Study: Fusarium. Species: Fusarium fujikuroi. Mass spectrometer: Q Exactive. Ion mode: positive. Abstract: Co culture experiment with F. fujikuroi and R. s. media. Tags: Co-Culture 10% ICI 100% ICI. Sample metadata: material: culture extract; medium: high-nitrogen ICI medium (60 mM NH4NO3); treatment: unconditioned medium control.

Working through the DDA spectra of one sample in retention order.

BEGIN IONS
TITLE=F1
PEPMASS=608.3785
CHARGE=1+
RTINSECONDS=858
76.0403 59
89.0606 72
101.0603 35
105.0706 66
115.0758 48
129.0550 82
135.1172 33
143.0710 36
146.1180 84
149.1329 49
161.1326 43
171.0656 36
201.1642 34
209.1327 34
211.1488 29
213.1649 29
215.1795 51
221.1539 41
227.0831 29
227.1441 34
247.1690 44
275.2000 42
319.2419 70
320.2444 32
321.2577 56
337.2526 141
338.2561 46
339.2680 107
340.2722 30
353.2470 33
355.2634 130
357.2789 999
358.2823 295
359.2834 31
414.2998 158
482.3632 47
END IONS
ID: Ion C33H54NO9+, likely [M+H]+ of C33H53NO9; structure open. Likely class: Steroids and steroid derivatives.
Assigned peaks: 482.3632 C31H48NO3+; 414.2998 C26H40NO3+; 357.2789 C24H37O2+; 355.2634 C24H35O2+; 339.2680 C24H35O+; 337.2526 C24H33O+; 321.2577 C24H33+; 319.2419 C24H31+; 275.2000 C18H27O2+; 247.1690 C16H23O2+; 221.1539 C14H21O2+; 215.1795 C16H23+; 161.1326 C12H17+; 149.1329 C11H17+; 146.1180 C7H16NO2+; 129.0550 C6H9O3+; 115.0758 C6H11O2+; 105.0706 C8H9+; 76.0403 C2H6NO2+

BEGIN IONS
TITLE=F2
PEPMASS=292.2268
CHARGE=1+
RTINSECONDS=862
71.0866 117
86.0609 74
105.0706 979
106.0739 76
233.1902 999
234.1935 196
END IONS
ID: Composition C18H30NO2+; not identified further.
Assigned peaks: 233.1902 C16H25O+; 105.0706 C8H9+; 86.0609 C4H8NO+; 71.0866 C5H11+

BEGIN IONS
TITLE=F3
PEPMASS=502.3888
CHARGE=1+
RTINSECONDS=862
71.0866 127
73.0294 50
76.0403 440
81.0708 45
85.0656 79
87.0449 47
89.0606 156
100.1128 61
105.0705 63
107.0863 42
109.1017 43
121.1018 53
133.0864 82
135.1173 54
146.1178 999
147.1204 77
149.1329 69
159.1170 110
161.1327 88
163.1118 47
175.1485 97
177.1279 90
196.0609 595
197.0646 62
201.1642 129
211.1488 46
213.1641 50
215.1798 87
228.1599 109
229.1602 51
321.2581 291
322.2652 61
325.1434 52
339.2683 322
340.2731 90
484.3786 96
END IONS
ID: Ion formula probably C31H52NO4+.
Assigned peaks: 484.3786 C31H50NO3+; 339.2683 C24H35O+; 229.1602 C16H21O+; 228.1599 C12H22NO3+; 215.1798 C16H23+; 213.1641 C16H21+; 211.1488 C16H19+; 201.1642 C15H21+; 196.0609 C9H10NO4+; 177.1279 C12H17O+; 175.1485 C13H19+; 163.1118 C11H15O+; 161.1327 C12H17+; 159.1170 C12H15+; 149.1329 C11H17+; 146.1178 C7H16NO2+; 135.1173 C10H15+; 121.1018 C9H13+; 109.1017 C8H13+; 107.0863 C8H11+; 105.0705 C8H9+; 100.1128 C6H14N+; 87.0449 C4H7O2+; 85.0656 C5H9O+; 81.0708 C6H9+; 76.0403 C2H6NO2+; 73.0294 C3H5O2+; 71.0866 C5H11+

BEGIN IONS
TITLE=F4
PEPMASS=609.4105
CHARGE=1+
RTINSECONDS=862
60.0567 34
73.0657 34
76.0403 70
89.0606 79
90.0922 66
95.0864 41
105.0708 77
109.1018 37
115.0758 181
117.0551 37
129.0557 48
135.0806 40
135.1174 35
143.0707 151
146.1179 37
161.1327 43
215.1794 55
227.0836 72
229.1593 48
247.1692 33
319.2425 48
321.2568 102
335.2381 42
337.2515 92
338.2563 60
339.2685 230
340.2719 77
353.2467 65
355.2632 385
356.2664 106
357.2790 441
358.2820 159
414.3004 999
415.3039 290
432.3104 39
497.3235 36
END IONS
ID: Composition C33H57N2O8+; not identified further. Another ion of the same compound would help confirm this.
Assigned peaks: 414.3004 C26H40NO3+; 357.2790 C24H37O2+; 355.2632 C24H35O2+; 339.2685 C24H35O+; 338.2563 C16H36NO6+; 319.2425 C24H31+; 229.1593 C16H21O+; 215.1794 C16H23+; 161.1327 C12H17+; 129.0557 C6H9O3+; 115.0758 C6H11O2+; 105.0708 C8H9+; 95.0864 C7H11+; 90.0922 C4H12NO+; 76.0403 C2H6NO2+

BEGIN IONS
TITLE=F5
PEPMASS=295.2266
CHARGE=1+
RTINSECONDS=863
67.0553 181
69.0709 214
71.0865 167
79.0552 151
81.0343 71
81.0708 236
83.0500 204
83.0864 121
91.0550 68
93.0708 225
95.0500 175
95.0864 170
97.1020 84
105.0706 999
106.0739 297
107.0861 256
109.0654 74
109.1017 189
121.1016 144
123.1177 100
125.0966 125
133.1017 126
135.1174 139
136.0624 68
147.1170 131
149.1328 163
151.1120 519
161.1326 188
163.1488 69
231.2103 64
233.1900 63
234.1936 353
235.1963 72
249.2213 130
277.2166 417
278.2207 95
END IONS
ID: Ion C18H31O3+, likely [M+H]+ of C18H30O3; structure open.
Assigned peaks: 277.2166 C18H29O2+; 249.2213 C17H29O+; 233.1900 C16H25O+; 231.2103 C17H27+; 163.1488 C12H19+; 161.1326 C12H17+; 151.1120 C10H15O+; 149.1328 C11H17+; 147.1170 C11H15+; 135.1174 C10H15+; 133.1017 C10H13+; 125.0966 C8H13O+; 123.1177 C9H15+; 121.1016 C9H13+; 109.1017 C8H13+; 109.0654 C7H9O+; 107.0861 C8H11+; 105.0706 C8H9+; 97.1020 C7H13+; 95.0864 C7H11+; 95.0500 C6H7O+; 93.0708 C7H9+; 91.0550 C7H7+; 83.0864 C6H11+; 83.0500 C5H7O+; 81.0708 C6H9+; 81.0343 C5H5O+; 79.0552 C6H7+; 71.0865 C5H11+; 69.0709 C5H9+; 67.0553 C5H7+

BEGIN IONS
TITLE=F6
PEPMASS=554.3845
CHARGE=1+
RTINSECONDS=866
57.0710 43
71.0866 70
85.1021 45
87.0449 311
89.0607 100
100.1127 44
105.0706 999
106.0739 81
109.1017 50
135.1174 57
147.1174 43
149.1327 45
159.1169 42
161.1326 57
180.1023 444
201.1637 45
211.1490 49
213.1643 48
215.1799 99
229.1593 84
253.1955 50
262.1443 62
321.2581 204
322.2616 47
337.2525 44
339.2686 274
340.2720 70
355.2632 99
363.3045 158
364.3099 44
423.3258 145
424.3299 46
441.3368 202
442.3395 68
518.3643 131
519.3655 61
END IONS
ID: Ion C34H52NO5+, likely [M+H]+ of C34H51NO5; structure open.
Assigned peaks: 518.3643 C34H48NO3+; 441.3368 C29H45O3+; 423.3258 C29H43O2+; 363.3045 C27H39+; 355.2632 C24H35O2+; 339.2686 C24H35O+; 337.2525 C24H33O+; 321.2581 C24H33+; 262.1443 C15H20NO3+; 253.1955 C19H25+; 229.1593 C16H21O+; 215.1799 C16H23+; 213.1643 C16H21+; 211.1490 C16H19+; 201.1637 C15H21+; 180.1023 C10H14NO2+; 161.1326 C12H17+; 159.1169 C12H15+; 149.1327 C11H17+; 147.1174 C11H15+; 135.1174 C10H15+; 109.1017 C8H13+; 105.0706 C8H9+; 100.1127 C6H14N+; 87.0449 C4H7O2+; 85.1021 C6H13+; 71.0866 C5H11+
Candidates for C34H51NO5 [M+H]+, with the chance of each: CC(CCC(=O)NCC(=O)OCCc1ccccc1)C1CCC2C3CCC4CC(O)CCC4(C)C3CC(O)C12C (in silico) (0.11); CC(CCC(=O)NCC(=O)OCCc1ccccc1)C1CCC2C3C(O)CC4CCCCC4(C)C3CC(O)C12C (in silico) (0.03); other (0.86)

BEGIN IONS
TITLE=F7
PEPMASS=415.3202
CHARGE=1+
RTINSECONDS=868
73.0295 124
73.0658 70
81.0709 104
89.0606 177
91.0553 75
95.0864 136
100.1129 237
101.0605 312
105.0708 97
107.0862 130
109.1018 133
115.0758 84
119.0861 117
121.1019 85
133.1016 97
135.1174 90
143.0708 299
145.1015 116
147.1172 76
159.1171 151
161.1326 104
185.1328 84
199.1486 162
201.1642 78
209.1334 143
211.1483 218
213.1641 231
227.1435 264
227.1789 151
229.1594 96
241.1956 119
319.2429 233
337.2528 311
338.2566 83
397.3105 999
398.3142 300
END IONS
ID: Composition C27H43O3+; not identified further.
Assigned peaks: 397.3105 C27H41O2+; 337.2528 C24H33O+; 319.2429 C24H31+; 241.1956 C18H25+; 229.1594 C16H21O+; 227.1789 C17H23+; 227.1435 C16H19O+; 213.1641 C16H21+; 211.1483 C16H19+; 209.1334 C16H17+; 201.1642 C15H21+; 199.1486 C15H19+; 185.1328 C14H17+; 161.1326 C12H17+; 159.1171 C12H15+; 147.1172 C11H15+; 145.1015 C11H13+; 135.1174 C10H15+; 133.1016 C10H13+; 121.1019 C9H13+; 119.0861 C9H11+; 115.0758 C6H11O2+; 109.1018 C8H13+; 107.0862 C8H11+; 105.0708 C8H9+; 101.0605 C5H9O2+; 95.0864 C7H11+; 91.0553 C7H7+; 81.0709 C6H9+; 73.0658 C4H9O+; 73.0295 C3H5O2+

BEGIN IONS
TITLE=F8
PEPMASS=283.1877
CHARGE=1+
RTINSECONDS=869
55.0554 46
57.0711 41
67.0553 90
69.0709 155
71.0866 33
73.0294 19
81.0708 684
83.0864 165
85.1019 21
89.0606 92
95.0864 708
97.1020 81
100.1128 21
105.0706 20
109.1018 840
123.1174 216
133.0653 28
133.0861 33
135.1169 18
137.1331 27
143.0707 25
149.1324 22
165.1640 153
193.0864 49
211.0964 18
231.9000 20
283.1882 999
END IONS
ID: Ion C14H28NaO4+, likely [M+Na]+ of C14H28O4; structure open.
Assigned peaks: 283.1882 C14H28NaO4+ precursor; 165.1640 C12H21+; 123.1174 C9H15+; 109.1018 C8H13+; 97.1020 C7H13+; 95.0864 C7H11+; 83.0864 C6H11+; 81.0708 C6H9+; 69.0709 C5H9+; 67.0553 C5H7+

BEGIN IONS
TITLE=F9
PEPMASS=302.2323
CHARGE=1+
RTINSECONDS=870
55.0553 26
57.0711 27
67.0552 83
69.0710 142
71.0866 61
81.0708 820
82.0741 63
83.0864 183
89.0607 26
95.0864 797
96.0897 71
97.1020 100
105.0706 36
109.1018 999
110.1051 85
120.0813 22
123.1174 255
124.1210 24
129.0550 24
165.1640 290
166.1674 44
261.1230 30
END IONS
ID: Ion C16H32NO4+, likely [M+NH4]+ of C16H28O4; structure open.
Assigned peaks: 165.1640 C12H21+; 123.1174 C9H15+; 109.1018 C8H13+; 97.1020 C7H13+; 95.0864 C7H11+; 83.0864 C6H11+; 81.0708 C6H9+; 71.0866 C5H11+; 69.0710 C5H9+; 67.0552 C5H7+

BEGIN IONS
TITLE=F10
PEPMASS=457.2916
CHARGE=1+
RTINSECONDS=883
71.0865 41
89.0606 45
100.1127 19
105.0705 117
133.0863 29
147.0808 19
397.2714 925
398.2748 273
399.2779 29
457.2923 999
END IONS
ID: Ion C26H42NaO5+, likely [M+Na]+ of C26H42O5; structure open.
Assigned peaks: 457.2923 C26H42NaO5+ precursor; 397.2714 C24H38NaO3+; 105.0705 C8H9+; 71.0865 C5H11+

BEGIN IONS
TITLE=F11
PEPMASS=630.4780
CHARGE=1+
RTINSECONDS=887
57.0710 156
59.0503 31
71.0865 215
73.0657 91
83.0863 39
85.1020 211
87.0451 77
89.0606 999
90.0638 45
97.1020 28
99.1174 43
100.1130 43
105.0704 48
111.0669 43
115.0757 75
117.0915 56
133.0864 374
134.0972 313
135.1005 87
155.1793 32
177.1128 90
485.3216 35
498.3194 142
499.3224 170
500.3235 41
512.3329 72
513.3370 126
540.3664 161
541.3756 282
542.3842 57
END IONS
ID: Composition C31H68NO11+; not identified further. Likely class: Organooxygen compounds.
Assigned peaks: 177.1128 C8H17O4+; 133.0864 C6H13O3+; 117.0915 C6H13O2+; 115.0757 C6H11O2+; 105.0704 C8H9+; 99.1174 C7H15+; 89.0606 C4H9O2+; 87.0451 C4H7O2+; 85.1020 C6H13+; 73.0657 C4H9O+; 71.0865 C5H11+

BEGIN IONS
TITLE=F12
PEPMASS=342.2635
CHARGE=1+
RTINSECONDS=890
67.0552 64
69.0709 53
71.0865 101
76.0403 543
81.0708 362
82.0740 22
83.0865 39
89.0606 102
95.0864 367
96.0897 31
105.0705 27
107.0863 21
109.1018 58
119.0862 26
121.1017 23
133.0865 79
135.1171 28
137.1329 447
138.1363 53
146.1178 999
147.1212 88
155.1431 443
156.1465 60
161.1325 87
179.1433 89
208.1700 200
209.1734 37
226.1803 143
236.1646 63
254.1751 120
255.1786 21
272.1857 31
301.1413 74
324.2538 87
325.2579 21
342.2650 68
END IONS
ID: Composition C19H36NO4+; not identified further.
Assigned peaks: 342.2650 C19H36NO4+ precursor; 324.2538 C19H34NO3+; 254.1751 C14H24NO3+; 226.1803 C13H24NO2+; 208.1700 C13H22NO+; 179.1433 C12H19O+; 161.1325 C12H17+; 155.1431 C10H19O+; 146.1178 C7H16NO2+; 137.1329 C10H17+; 109.1018 C8H13+; 95.0864 C7H11+; 81.0708 C6H9+; 76.0403 C2H6NO2+; 71.0865 C5H11+; 69.0709 C5H9+; 67.0552 C5H7+

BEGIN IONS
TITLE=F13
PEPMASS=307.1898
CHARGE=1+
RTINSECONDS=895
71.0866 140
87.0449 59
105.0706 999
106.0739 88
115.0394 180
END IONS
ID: Ion C18H27O4+, likely [M+H]+ of C18H26O4; structure open.
Assigned peaks: 115.0394 C5H7O3+; 105.0706 C8H9+; 87.0449 C4H7O2+; 71.0866 C5H11+

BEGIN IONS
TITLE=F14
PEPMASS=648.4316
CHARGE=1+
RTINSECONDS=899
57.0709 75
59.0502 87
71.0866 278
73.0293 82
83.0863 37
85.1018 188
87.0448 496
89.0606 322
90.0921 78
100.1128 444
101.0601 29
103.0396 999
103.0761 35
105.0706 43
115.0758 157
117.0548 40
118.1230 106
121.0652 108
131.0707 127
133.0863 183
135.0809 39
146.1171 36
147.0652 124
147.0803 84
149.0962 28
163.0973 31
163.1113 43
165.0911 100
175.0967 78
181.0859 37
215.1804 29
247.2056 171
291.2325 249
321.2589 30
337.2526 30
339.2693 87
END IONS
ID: Composition C33H62NO11+; not identified further.
Assigned peaks: 339.2693 C24H35O+; 291.2325 C19H31O2+; 247.2056 C17H27O+; 175.0967 C8H15O4+; 165.0911 C10H13O2+; 163.1113 C11H15O+; 147.0803 C10H11O+; 147.0652 C6H11O4+; 133.0863 C6H13O3+; 131.0707 C6H11O3+; 121.0652 C8H9O+; 115.0758 C6H11O2+; 105.0706 C8H9+; 103.0396 C4H7O3+; 89.0606 C4H9O2+; 87.0448 C4H7O2+; 85.1018 C6H13+; 73.0293 C3H5O2+; 71.0866 C5H11+; 59.0502 C3H7O+; 57.0709 C4H9+

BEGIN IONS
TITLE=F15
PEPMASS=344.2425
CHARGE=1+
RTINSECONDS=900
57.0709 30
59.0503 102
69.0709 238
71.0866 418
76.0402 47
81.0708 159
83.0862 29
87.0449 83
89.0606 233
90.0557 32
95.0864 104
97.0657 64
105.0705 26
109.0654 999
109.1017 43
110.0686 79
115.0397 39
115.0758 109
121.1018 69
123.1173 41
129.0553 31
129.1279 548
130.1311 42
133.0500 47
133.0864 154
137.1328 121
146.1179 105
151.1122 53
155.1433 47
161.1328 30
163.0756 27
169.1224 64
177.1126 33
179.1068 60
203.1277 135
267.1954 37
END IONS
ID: Composition C18H34NO5+; not identified further.
Assigned peaks: 203.1277 C10H19O4+; 179.1068 C11H15O2+; 169.1224 C10H17O2+; 155.1433 C10H19O+; 151.1122 C10H15O+; 146.1179 C7H16NO2+; 137.1328 C10H17+; 133.0500 C5H9O4+; 129.1279 C8H17O+; 123.1173 C9H15+; 121.1018 C9H13+; 115.0758 C6H11O2+; 109.1017 C8H13+; 109.0654 C7H9O+; 97.0657 C6H9O+; 95.0864 C7H11+; 87.0449 C4H7O2+; 81.0708 C6H9+; 76.0402 C2H6NO2+; 71.0866 C5H11+; 69.0709 C5H9+; 59.0503 C3H7O+

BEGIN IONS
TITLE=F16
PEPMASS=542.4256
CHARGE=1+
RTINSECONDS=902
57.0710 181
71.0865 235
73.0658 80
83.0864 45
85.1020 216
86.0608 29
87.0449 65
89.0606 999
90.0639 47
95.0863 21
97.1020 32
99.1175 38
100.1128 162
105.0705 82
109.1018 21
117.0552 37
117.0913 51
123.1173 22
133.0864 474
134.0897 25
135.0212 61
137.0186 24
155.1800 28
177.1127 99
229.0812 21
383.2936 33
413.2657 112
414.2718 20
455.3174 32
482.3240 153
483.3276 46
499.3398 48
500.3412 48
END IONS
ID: Composition C27H60NO9+; not identified further. Likely class: Organooxygen compounds.
Assigned peaks: 177.1127 C8H17O4+; 133.0864 C6H13O3+; 117.0913 C6H13O2+; 105.0705 C8H9+; 89.0606 C4H9O2+; 87.0449 C4H7O2+; 85.1020 C6H13+; 83.0864 C6H11+; 73.0658 C4H9O+; 71.0865 C5H11+; 57.0710 C4H9+

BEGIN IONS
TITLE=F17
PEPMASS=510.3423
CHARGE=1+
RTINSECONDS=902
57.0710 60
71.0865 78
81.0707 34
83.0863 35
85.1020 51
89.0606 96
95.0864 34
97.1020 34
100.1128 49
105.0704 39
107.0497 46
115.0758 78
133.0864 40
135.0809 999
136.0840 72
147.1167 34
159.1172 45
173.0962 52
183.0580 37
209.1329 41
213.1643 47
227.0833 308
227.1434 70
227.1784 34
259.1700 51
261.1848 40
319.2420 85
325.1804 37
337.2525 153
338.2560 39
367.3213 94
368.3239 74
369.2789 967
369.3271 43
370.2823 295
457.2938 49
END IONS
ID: Ion C28H48NO7+, likely [M+NH4]+ of C28H44O7; structure open.
Assigned peaks: 457.2938 C28H41O5+; 369.2789 C25H37O2+; 367.3213 C23H43O3+; 261.1848 C17H25O2+; 259.1700 C17H23O2+; 227.1434 C16H19O+; 213.1643 C16H21+; 209.1329 C16H17+; 173.0962 C12H13O+; 159.1172 C12H15+; 135.0809 C9H11O+; 115.0758 C6H11O2+; 107.0497 C7H7O+; 85.1020 C6H13+; 71.0865 C5H11+; 57.0710 C4H9+

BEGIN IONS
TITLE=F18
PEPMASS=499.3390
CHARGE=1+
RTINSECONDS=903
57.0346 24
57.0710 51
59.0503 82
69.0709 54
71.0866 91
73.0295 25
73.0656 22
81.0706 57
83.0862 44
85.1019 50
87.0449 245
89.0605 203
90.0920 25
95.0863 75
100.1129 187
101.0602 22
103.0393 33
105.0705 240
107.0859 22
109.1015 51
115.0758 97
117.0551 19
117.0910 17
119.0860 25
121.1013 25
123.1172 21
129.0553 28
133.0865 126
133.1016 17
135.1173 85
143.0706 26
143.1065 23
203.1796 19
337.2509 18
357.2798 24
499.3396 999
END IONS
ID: Ion C29H48NaO5+, likely [M+Na]+ of C29H48O5; structure open. Another ion of the same compound would help confirm this.
Assigned peaks: 499.3396 C29H48NaO5+ precursor; 357.2798 C24H37O2+; 337.2509 C22H34NaO+; 203.1796 C15H23+; 143.1065 C8H15O2+; 135.1173 C10H15+; 133.1016 C10H13+; 129.0553 C6H9O3+; 123.1172 C9H15+; 121.1013 C9H13+; 119.0860 C9H11+; 117.0910 C6H13O2+; 117.0551 C5H9O3+; 115.0758 C6H11O2+; 109.1015 C8H13+; 107.0859 C8H11+; 105.0705 C8H9+; 103.0393 C4H7O3+; 101.0602 C5H9O2+; 95.0863 C7H11+; 87.0449 C4H7O2+; 85.1019 C6H13+; 83.0862 C6H11+; 81.0706 C6H9+; 73.0656 C4H9O+; 73.0295 C3H5O2+; 71.0866 C5H11+; 69.0709 C5H9+; 57.0710 C4H9+; 57.0346 C3H5O+
